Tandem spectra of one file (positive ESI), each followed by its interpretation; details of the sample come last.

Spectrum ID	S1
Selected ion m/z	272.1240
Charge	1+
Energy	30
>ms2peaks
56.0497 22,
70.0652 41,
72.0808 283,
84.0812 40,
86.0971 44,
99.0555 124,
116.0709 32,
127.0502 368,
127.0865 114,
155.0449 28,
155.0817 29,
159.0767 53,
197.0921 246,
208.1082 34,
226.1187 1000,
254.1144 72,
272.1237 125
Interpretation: The ion is C11H18N3O5+. (p = 1.00). Eluted at 169 s.
Fragment ions: m/z 70.0652 C4H8N+; m/z 72.0808 C4H10N+; m/z 86.0971 C5H12N+ loss of C6H6N2O5; m/z 99.0555 C4H7N2O+ loss of C7H11NO4; m/z 127.0502 C5H7N2O2+ loss of C6H11NO3; m/z 127.0865 C6H11N2O+ loss of C5H7NO4; m/z 159.0767 C6H11N2O3+ loss of C5H7NO2; m/z 197.0921 C9H13N2O3+ loss of C2H5NO2; m/z 226.1187 C10H16N3O3+ loss of CH2O2; m/z 254.1144 C11H16N3O4+ loss of H2O; m/z 272.1237 C11H18N3O5+ (precursor)

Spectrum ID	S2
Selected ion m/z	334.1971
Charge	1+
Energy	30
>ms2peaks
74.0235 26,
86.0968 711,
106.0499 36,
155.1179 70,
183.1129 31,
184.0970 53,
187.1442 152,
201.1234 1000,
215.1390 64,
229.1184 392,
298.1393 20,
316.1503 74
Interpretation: Ion C14H28N3O6+, likely [M+H]+ of C14H27N3O6; structure open. (p = 0.99). Eluted at 169 s.
Fragment ions: m/z 86.0968 C5H12N+; m/z 155.1179 C8H15N2O+ loss of C6H13NO5; m/z 184.0970 C9H14NO3+ loss of C5H14N2O3; m/z 187.1442 C9H19N2O2+ loss of C5H9NO4; m/z 201.1234 C9H17N2O3+ loss of C5H11NO3; m/z 215.1390 C10H19N2O3+ loss of C4H9NO3; m/z 229.1184 C10H17N2O4+ loss of C4H11NO2

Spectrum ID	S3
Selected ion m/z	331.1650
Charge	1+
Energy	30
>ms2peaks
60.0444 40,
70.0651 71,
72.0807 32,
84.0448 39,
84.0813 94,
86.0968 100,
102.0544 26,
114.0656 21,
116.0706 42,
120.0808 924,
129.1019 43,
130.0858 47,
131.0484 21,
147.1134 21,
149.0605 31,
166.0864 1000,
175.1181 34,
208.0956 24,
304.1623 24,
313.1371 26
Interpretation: The ion is C18H23N2O4+. Likely class: Carboxylic acids and derivatives. (p = 1.00). Eluted at 171 s.
Fragment ions: m/z 70.0651 C4H8N+; m/z 84.0813 C5H10N+; m/z 86.0968 C5H12N+; m/z 116.0706 C5H10NO2+; m/z 120.0808 C8H10N+; m/z 129.1019 C6H13N2O+; m/z 130.0858 C6H12NO2+; m/z 166.0864 C9H12NO2+ loss of C9H11NO2

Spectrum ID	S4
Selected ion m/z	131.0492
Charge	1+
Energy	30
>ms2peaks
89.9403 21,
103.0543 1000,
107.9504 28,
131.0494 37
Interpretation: The ion is C9H7O+. (p = 1.00). Eluted at 171 s.
Fragment ions: m/z 103.0543 C8H7+ loss of CO; m/z 131.0494 C9H7O+ (precursor)
Possible structures for C9H8O2 [M+H-H2O]+ (probability): Cinnamic acid, O=C(O)C=Cc1ccccc1 (0.30); not listed (0.70)

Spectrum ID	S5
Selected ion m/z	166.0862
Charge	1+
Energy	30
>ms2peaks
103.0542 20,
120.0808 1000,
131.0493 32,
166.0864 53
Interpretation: [M+H]+, C9H11NO2, C(N)(Cc1ccccc1)C(=O)O, Phenylalanine [level 2]. Eluted at 171 s.
Fragment ions: m/z 103.0542 C8H7+ loss of CH5NO2; m/z 120.0808 C8H10N+ loss of CH2O2; m/z 131.0493 C9H7O+ loss of H2O + NH3; m/z 166.0864 C9H12NO2+ (precursor)

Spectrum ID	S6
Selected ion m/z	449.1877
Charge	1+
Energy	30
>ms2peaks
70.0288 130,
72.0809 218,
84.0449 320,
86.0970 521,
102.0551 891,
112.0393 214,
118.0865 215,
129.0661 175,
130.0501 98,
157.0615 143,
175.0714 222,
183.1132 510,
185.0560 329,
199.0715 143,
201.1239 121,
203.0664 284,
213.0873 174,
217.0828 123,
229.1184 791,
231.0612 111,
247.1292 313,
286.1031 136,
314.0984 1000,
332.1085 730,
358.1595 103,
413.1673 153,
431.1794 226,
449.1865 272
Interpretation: Ion C17H29N4O10+, likely [M+H]+ of C17H28N4O10; structure open. (p = 0.98). Eluted at 172 s.
Fragment ions: m/z 70.0288 C3H4NO+; m/z 72.0809 C4H10N+; m/z 84.0449 C4H6NO+; m/z 86.0970 C5H12N+; m/z 102.0551 C4H8NO2+; m/z 112.0393 C5H6NO2+; m/z 118.0865 C5H12NO2+; m/z 129.0661 C5H9N2O2+; m/z 130.0501 C5H8NO3+; m/z 157.0615 C6H9N2O3+; m/z 175.0714 C6H11N2O4+; m/z 183.1132 C9H15N2O2+; m/z 185.0560 C7H9N2O4+; m/z 199.0715 C8H11N2O4+; m/z 201.1239 C9H17N2O3+; m/z 203.0664 C7H11N2O5+; m/z 213.0873 C9H13N2O4+; m/z 217.0828 C8H13N2O5+; m/z 229.1184 C10H17N2O4+; m/z 231.0612 C8H11N2O6+; m/z 247.1292 C10H19N2O5+; m/z 286.1031 C11H16N3O6+ loss of C6H13NO4; m/z 314.0984 C12H16N3O7+ loss of C5H13NO3; m/z 332.1085 C12H18N3O8+ loss of C5H11NO2; m/z 413.1673 C17H25N4O8+ loss of 2 H2O; m/z 449.1865 C17H29N4O10+ (precursor)

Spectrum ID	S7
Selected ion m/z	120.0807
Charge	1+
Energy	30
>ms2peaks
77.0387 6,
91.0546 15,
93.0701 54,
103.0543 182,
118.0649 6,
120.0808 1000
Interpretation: The ion is C8H10N+. Possibly formed in the source. (p = 1.00). Eluted at 172 s.
Fragment ions: m/z 91.0546 C7H7+ loss of CH3N; m/z 93.0701 C7H9+ loss of HCN; m/z 103.0543 C8H7+ loss of NH3; m/z 120.0808 C8H10N+ (precursor)

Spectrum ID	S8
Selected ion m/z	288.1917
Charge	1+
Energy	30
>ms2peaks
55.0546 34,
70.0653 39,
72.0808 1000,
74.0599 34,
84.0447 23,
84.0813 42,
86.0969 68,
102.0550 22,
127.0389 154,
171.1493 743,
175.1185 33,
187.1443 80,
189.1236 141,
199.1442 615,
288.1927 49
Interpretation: Ion C13H26N3O4+, likely [M+H]+ of C13H25N3O4; structure open. (p = 0.97). Eluted at 172 s.
Fragment ions: m/z 72.0808 C4H10N+; m/z 84.0813 C5H10N+; m/z 86.0969 C5H12N+; m/z 127.0389 C6H7O3+ loss of C7H19N3O; m/z 171.1493 C9H19N2O+ loss of C4H7NO3; m/z 187.1443 C9H19N2O2+ loss of C4H7NO2; m/z 189.1236 C8H17N2O3+ loss of C5H9NO; m/z 199.1442 C10H19N2O2+ loss of C3H7NO2; m/z 288.1927 C13H26N3O4+ (precursor)
Possible structures for C13H25N3O4 [M+H]+ (probability): Val-Val-Ala, CC(NC(=O)C(NC(=O)C(N)C(C)C)C(C)C)C(=O)O (0.27); Val-Ala-Val, CC(NC(=O)C(N)C(C)C)C(=O)NC(C(=O)O)C(C)C (0.07); not listed (0.66)

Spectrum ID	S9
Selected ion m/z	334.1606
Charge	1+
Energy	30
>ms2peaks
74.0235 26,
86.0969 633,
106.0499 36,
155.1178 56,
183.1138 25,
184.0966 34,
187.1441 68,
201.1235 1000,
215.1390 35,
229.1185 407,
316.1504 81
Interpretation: Ion C13H24N3O7+, likely [M+H]+ of C13H23N3O7; structure open. (p = 0.97). Eluted at 172 s.
Fragment ions: m/z 86.0969 C5H12N+; m/z 155.1178 C8H15N2O+ loss of C5H9NO6; m/z 187.1441 C9H19N2O2+ loss of C4H5NO5; m/z 201.1235 C9H17N2O3+ loss of C4H7NO4; m/z 229.1185 C10H17N2O4+ loss of C3H7NO3; m/z 316.1504 C13H22N3O6+ loss of H2O

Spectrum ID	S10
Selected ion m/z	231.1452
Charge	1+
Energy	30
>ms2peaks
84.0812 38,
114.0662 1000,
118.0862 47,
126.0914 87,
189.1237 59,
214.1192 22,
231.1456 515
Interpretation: Ion C9H19N4O3+, likely [M+H]+ of C9H18N4O3; structure open. (p = 0.98). Eluted at 173 s.
Fragment ions: m/z 114.0662 C4H8N3O+ loss of C5H11NO2; m/z 118.0862 C5H12NO2+ loss of C4H7N3O; m/z 126.0914 C7H12NO+ loss of C2H7N3O2; m/z 189.1237 C8H17N2O3+ loss of CH2N2; m/z 231.1456 C9H19N4O3+ (precursor)
Possible structures for C9H18N4O3 [M+H]+ (probability): CC(C)C(NC(=O)CN(C)C(=N)N)C(=O)O (0.30); CC(NC(=N)N)C(=O)NC(C(=O)O)C(C)C (in silico) (0.07); not listed (0.63)

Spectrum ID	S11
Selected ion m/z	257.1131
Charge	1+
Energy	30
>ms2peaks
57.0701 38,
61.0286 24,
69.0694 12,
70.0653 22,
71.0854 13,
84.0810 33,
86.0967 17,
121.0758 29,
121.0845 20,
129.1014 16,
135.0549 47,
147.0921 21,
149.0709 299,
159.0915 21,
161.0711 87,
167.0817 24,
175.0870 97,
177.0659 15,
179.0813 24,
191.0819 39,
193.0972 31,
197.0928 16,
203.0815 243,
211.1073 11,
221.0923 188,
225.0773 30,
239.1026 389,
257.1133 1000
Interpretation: Ion C11H17N2O5+, likely [M+H]+ of C11H16N2O5; structure open. (p = 0.86). Eluted at 173 s.
Fragment ions: m/z 57.0701 C4H9+; m/z 61.0286 C2H5O2+ loss of C9H12N2O3; m/z 70.0653 C4H8N+ loss of C7H9NO5; m/z 84.0810 C5H10N+ loss of C6H7NO5; m/z 86.0967 C5H12N+ loss of C6H5NO5; m/z 121.0758 C7H9N2+ loss of C4H8O5; m/z 129.1014 C6H13N2O+ loss of C5H4O4; m/z 135.0549 C7H7N2O+ loss of C4H10O4; m/z 147.0921 C9H11N2+ loss of C2H6O5; m/z 149.0709 C8H9N2O+ loss of C3H8O4; m/z 159.0915 C10H11N2+ loss of CH6O5; m/z 161.0711 C9H9N2O+ loss of C2H8O4; m/z 167.0817 C8H11N2O2+ loss of C3H6O3; m/z 175.0870 C10H11N2O+ loss of CH6O4; m/z 179.0813 C9H11N2O2+ loss of C2H6O3; m/z 191.0819 C10H11N2O2+ loss of CH6O3; m/z 193.0972 C10H13N2O2+ loss of CH2O2 + H2O; m/z 197.0928 C9H13N2O3+ loss of C2H4O2; m/z 203.0815 C11H11N2O2+ loss of 3 H2O; m/z 221.0923 C11H13N2O3+ loss of 2 H2O; m/z 239.1026 C11H15N2O4+ loss of H2O; m/z 257.1133 C11H17N2O5+ (precursor)

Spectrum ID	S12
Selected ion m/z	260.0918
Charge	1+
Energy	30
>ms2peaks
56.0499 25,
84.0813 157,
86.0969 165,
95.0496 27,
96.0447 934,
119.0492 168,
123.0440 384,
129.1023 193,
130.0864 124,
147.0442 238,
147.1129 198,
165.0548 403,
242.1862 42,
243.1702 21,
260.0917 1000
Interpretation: Ion C14H14NO4+, likely [M]+ of C14H14NO4; structure open. (p = 0.79). Eluted at 173 s.
Fragment ions: m/z 96.0447 C5H6NO+ loss of C9H8O3; m/z 119.0492 C8H7O+ loss of C6H7NO3; m/z 123.0440 C7H7O2+ loss of C7H7NO2; m/z 147.0442 C9H7O2+ loss of C5H7NO2; m/z 165.0548 C9H9O3+ loss of C5H5NO; m/z 260.0917 C14H14NO4+ (precursor)
Possible structures for C14H14NO4 [M]+ (probability): O=C(O)C(Cc1ccc(O)cc1)[n+]1cccc(O)c1 (in silico) (0.21); not listed (0.79)

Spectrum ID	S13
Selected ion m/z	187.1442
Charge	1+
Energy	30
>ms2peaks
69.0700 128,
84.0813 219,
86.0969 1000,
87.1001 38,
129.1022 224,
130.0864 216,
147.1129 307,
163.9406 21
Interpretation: Ion C9H19N2O2+, likely [M+H]+ of C9H18N2O2; structure open. (p = 0.80). Eluted at 174 s.
Fragment ions: m/z 69.0700 C5H9+ loss of C4H10N2O2; m/z 84.0813 C5H10N+ loss of C4H9NO2; m/z 86.0969 C5H12N+ loss of C4H7NO2; m/z 129.1022 C6H13N2O+ loss of C3H6O; m/z 130.0864 C6H12NO2+ loss of C3H7N; m/z 147.1129 C6H15N2O2+ loss of C3H4

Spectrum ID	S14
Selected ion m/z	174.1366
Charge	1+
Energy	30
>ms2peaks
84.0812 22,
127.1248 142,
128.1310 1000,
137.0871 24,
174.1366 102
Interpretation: No annotation. Eluted at 174 s.

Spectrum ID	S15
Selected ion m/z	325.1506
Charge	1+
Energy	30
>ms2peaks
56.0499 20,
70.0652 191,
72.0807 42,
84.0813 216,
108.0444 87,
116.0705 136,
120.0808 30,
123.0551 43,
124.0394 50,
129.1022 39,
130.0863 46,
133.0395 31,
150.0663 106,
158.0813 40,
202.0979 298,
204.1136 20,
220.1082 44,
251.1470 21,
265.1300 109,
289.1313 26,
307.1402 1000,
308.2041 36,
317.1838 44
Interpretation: Best ion formula, uncertain: C14H21N4O5+. (p = 0.78). Eluted at 175 s.
Fragment ions: m/z 70.0652 C4H8N+; m/z 72.0807 C4H10N+; m/z 84.0813 C5H10N+; m/z 108.0444 C6H6NO+; m/z 116.0705 C5H10NO2+; m/z 123.0551 C6H7N2O+; m/z 124.0394 C6H6NO2+; m/z 130.0863 C6H12NO2+ loss of C8H9N3O3; m/z 150.0663 C7H8N3O+ loss of C7H13NO4; m/z 202.0979 C11H12N3O+ loss of C3H9NO4; m/z 220.1082 C11H14N3O2+ loss of C3H7NO3; m/z 265.1300 C12H17N4O3+ loss of C2H4O2; m/z 307.1402 C14H19N4O4+ loss of H2O

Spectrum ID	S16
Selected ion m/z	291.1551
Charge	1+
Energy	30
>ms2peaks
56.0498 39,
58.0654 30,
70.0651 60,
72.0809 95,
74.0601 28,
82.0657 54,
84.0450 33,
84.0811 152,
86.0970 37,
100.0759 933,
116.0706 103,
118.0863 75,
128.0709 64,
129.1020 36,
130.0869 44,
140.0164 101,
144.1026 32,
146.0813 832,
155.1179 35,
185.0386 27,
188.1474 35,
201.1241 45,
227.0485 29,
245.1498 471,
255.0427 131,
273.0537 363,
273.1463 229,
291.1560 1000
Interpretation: The ion is C12H23N2O6+. Likely class: Carboxylic acids and derivatives. (p = 0.98). Eluted at 175 s.
Fragment ions: m/z 56.0498 C3H6N+; m/z 70.0651 C4H8N+; m/z 72.0809 C4H10N+; m/z 82.0657 C5H8N+; m/z 84.0811 C5H10N+; m/z 100.0759 C5H10NO+ loss of C7H13NO5; m/z 116.0706 C5H10NO2+ loss of C7H13NO4; m/z 118.0863 C5H12NO2+ loss of C7H11NO4; m/z 128.0709 C6H10NO2+ loss of C6H13NO4; m/z 130.0869 C6H12NO2+ loss of C6H11NO4; m/z 146.0813 C6H12NO3+ loss of C6H11NO3; m/z 201.1241 C9H17N2O3+ loss of C3H6O3; m/z 245.1498 C11H21N2O4+ loss of CH2O2; m/z 291.1560 C12H23N2O6+ (precursor)

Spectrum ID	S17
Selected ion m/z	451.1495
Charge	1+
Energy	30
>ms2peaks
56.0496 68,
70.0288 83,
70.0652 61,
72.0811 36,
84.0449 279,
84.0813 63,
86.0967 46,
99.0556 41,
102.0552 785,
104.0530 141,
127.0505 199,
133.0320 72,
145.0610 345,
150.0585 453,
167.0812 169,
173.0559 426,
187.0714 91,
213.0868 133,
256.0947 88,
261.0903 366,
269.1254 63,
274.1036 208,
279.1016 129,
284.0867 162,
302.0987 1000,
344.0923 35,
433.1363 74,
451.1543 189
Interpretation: Ion C16H27N4O9S+, likely [M+H]+ of C16H26N4O9S; structure open. (p = 1.00). Eluted at 176 s.
Fragment ions: m/z 56.0496 C3H6N+; m/z 70.0288 C3H4NO+; m/z 70.0652 C4H8N+; m/z 84.0449 C4H6NO+; m/z 84.0813 C5H10N+; m/z 86.0967 C5H12N+; m/z 99.0556 C4H7N2O+; m/z 102.0552 C4H8NO2+; m/z 104.0530 C4H10NS+; m/z 127.0505 C5H7N2O2+; m/z 133.0320 C5H9O2S+; m/z 145.0610 C5H9N2O3+; m/z 150.0585 C5H12NO2S+; m/z 167.0812 C8H11N2O2+; m/z 173.0559 C6H9N2O4+; m/z 187.0714 C7H11N2O4+; m/z 213.0868 C9H13N2O4+; m/z 261.0903 C10H17N2O4S+ loss of C6H10N2O5; m/z 269.1254 C11H17N4O4+ loss of C5H10O5S; m/z 274.1036 C10H16N3O6+ loss of C6H11NO3S; m/z 279.1016 C10H19N2O5S+ loss of C6H8N2O4; m/z 302.0987 C11H16N3O7+ loss of C5H11NO2S; m/z 451.1543 C16H27N4O9S+ (precursor)
Possible structures for C16H26N4O9S [M+H]+ (probability): CSCCC(NC(=O)C(CCC(=O)O)NC(=O)CNC(=O)C(N)CC(=O)O)C(=O)O (in silico) (0.13); not listed (0.87)

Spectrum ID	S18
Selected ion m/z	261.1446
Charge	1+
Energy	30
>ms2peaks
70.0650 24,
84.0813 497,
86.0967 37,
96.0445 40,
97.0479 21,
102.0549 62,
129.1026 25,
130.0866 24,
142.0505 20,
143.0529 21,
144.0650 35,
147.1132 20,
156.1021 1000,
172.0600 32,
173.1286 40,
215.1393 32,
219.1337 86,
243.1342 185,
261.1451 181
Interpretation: Ion C11H21N2O5+, likely [M+H]+ of C11H20N2O5; structure open. Likely class: Carboxylic acids and derivatives. (p = 0.97). Eluted at 178 s.
Fragment ions: m/z 84.0813 C5H10N+ loss of C6H11NO5; m/z 96.0445 C5H6NO+ loss of C6H15NO4; m/z 102.0549 C4H8NO2+ loss of C7H13NO3; m/z 156.1021 C8H14NO2+ loss of C3H7NO3; m/z 173.1286 C8H17N2O2+ loss of C3H4O3; m/z 219.1337 C9H19N2O4+ loss of C2H2O; m/z 243.1342 C11H19N2O4+ loss of H2O; m/z 261.1451 C11H21N2O5+ (precursor)
Possible structures for C11H20N2O5 [M+H]+ (probability): CC(=O)NC(CCCCNC(=O)C(C)O)C(=O)O (in silico) (0.13); not listed (0.87)

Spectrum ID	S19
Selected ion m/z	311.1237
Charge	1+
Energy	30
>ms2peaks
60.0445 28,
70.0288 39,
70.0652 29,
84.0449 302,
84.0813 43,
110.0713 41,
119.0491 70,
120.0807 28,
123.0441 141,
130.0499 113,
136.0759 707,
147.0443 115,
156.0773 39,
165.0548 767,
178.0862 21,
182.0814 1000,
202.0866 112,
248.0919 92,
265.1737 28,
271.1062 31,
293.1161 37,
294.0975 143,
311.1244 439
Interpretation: Neutral formula C14H18N2O6 ([M+H]+); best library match Glutamyltyrosine, SMILES NC(CCC(O)=NC(Cc1ccc(O)cc1)C(=O)O)C(=O)O. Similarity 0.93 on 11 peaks. Eluted at 178 s.
Fragment ions: m/z 84.0449 C4H6NO+; m/z 119.0491 C8H7O+ loss of C6H12N2O5; m/z 123.0441 C7H7O2+ loss of C7H12N2O4; m/z 130.0499 C5H8NO3+ loss of C9H11NO3; m/z 136.0759 C8H10NO+ tyrosine immonium; m/z 147.0443 C9H7O2+ loss of C5H12N2O4; m/z 165.0548 C9H9O3+ from *C(Cc1ccc(O)cc1)C(=O)O; m/z 182.0814 C9H12NO3+ loss of C5H7NO3; m/z 202.0866 C12H12NO2+ loss of C2H7NO4; m/z 248.0919 C13H14NO4+ loss of CH5NO2; m/z 294.0975 C14H16NO6+ loss of NH3; m/z 311.1244 C14H19N2O6+ (precursor)

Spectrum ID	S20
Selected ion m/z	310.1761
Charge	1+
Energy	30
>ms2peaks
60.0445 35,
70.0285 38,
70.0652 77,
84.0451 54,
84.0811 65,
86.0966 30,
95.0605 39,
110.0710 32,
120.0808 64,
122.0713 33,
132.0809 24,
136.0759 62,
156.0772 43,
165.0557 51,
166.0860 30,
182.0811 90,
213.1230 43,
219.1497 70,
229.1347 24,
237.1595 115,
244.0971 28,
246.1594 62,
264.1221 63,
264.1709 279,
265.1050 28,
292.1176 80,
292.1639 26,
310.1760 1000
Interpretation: Ion C15H24N3O4+, likely [M+H]+ of C15H23N3O4; structure open. (p = 0.95). Eluted at 178 s.
Fragment ions: m/z 60.0445 C2H6NO+; m/z 70.0285 C3H4NO+; m/z 70.0652 C4H8N+; m/z 84.0451 C4H6NO+; m/z 84.0811 C5H10N+; m/z 86.0966 C5H12N+; m/z 95.0605 C5H7N2+; m/z 110.0710 C5H8N3+; m/z 120.0808 C8H10N+ loss of C7H14N2O4; m/z 122.0713 C6H8N3+ loss of C9H16O4; m/z 132.0809 C9H10N+ loss of C6H14N2O4; m/z 136.0759 C8H10NO+ loss of C7H14N2O3; m/z 156.0772 C6H10N3O2+ loss of C9H14O2; m/z 165.0557 C9H9O3+ loss of C6H15N3O; m/z 166.0860 C9H12NO2+ loss of C6H12N2O2; m/z 182.0811 C9H12NO3+ loss of C6H12N2O; m/z 213.1230 C10H17N2O3+ loss of C5H7NO; m/z 219.1497 C13H19N2O+ loss of C2H5NO3; m/z 229.1347 C14H17N2O+ loss of CH7NO3; m/z 237.1595 C13H21N2O2+ loss of C2H3NO2; m/z 246.1594 C14H20N3O+ loss of CH2O2 + H2O; m/z 264.1709 C14H22N3O2+ loss of CH2O2; m/z 310.1760 C15H24N3O4+ (precursor)

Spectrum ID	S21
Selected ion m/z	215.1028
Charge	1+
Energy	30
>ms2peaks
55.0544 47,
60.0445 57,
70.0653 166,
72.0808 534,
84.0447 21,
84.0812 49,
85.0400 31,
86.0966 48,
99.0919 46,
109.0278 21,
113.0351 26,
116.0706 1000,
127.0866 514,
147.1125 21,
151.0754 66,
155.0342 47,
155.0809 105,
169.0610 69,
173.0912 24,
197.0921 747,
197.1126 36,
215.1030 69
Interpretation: Ion C9H15N2O4+, likely [M+H]+ of C9H14N2O4; structure open. Likely class: Carboxylic acids and derivatives. (p = 0.98). Eluted at 180 s.
Fragment ions: m/z 55.0544 C4H7+ loss of C5H8N2O4; m/z 60.0445 C2H6NO+ loss of C7H9NO3; m/z 70.0653 C4H8N+ loss of C5H7NO4; m/z 72.0808 C4H10N+ loss of C5H5NO4; m/z 84.0812 C5H10N+ loss of C4H5NO4; m/z 86.0966 C5H12N+ loss of C4H3NO4; m/z 99.0919 C5H11N2+ loss of C4H4O4; m/z 116.0706 C5H10NO2+ loss of C4H5NO2; m/z 127.0866 C6H11N2O+ loss of C3H4O3; m/z 155.0342 C7H7O4+ loss of C2H8N2; m/z 155.0809 C7H11N2O2+ loss of C2H4O2; m/z 169.0610 C7H9N2O3+ loss of C2H6O; m/z 197.0921 C9H13N2O3+ loss of H2O; m/z 215.1030 C9H15N2O4+ (precursor)
Possible structures for C9H14N2O4 [M+H]+ (probability): Cairomycin A, CC(C)C1NC(=O)C(CC(=O)O)NC1=O (0.24); not listed (0.76)

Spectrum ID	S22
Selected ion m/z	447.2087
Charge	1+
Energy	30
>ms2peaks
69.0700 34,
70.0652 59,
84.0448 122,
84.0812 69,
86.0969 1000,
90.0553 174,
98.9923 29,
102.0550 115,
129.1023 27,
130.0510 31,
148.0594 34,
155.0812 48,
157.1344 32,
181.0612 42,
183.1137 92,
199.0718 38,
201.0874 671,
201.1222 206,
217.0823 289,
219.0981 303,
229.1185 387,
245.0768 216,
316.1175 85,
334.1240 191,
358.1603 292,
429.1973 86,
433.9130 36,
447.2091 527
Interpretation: Ion C18H31N4O9+, likely [M+H]+ of C18H30N4O9; structure open. (p = 0.99). Eluted at 181 s.
Fragment ions: m/z 70.0652 C4H8N+; m/z 84.0448 C4H6NO+; m/z 84.0812 C5H10N+; m/z 86.0969 C5H12N+; m/z 90.0553 C3H8NO2+; m/z 102.0550 C4H8NO2+; m/z 155.0812 C7H11N2O2+; m/z 181.0612 C8H9N2O3+; m/z 183.1137 C9H15N2O2+; m/z 201.0874 C8H13N2O4+; m/z 217.0823 C8H13N2O5+; m/z 219.0981 C8H15N2O5+; m/z 229.1185 C10H17N2O4+; m/z 245.0768 C9H13N2O6+; m/z 316.1175 C17H18NO5+ loss of CH13N3O4; m/z 334.1240 C12H20N3O8+ loss of C6H11NO; m/z 358.1603 C15H24N3O7+ loss of C3H7NO2; m/z 429.1973 C18H29N4O8+ loss of H2O; m/z 447.2091 C18H31N4O9+ (precursor)
Possible structures for C18H30N4O9 [M+H]+ (probability): CCC(C)C(N)C(=O)NC(CC(=O)O)C(=O)NC(CCC(=O)O)C(=O)NC(C)C(=O)O (in silico) (0.15); not listed (0.85)

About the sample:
Mass spectrometer: Thermo Q Exactive Orbitrap
Run type: pooled QC
Run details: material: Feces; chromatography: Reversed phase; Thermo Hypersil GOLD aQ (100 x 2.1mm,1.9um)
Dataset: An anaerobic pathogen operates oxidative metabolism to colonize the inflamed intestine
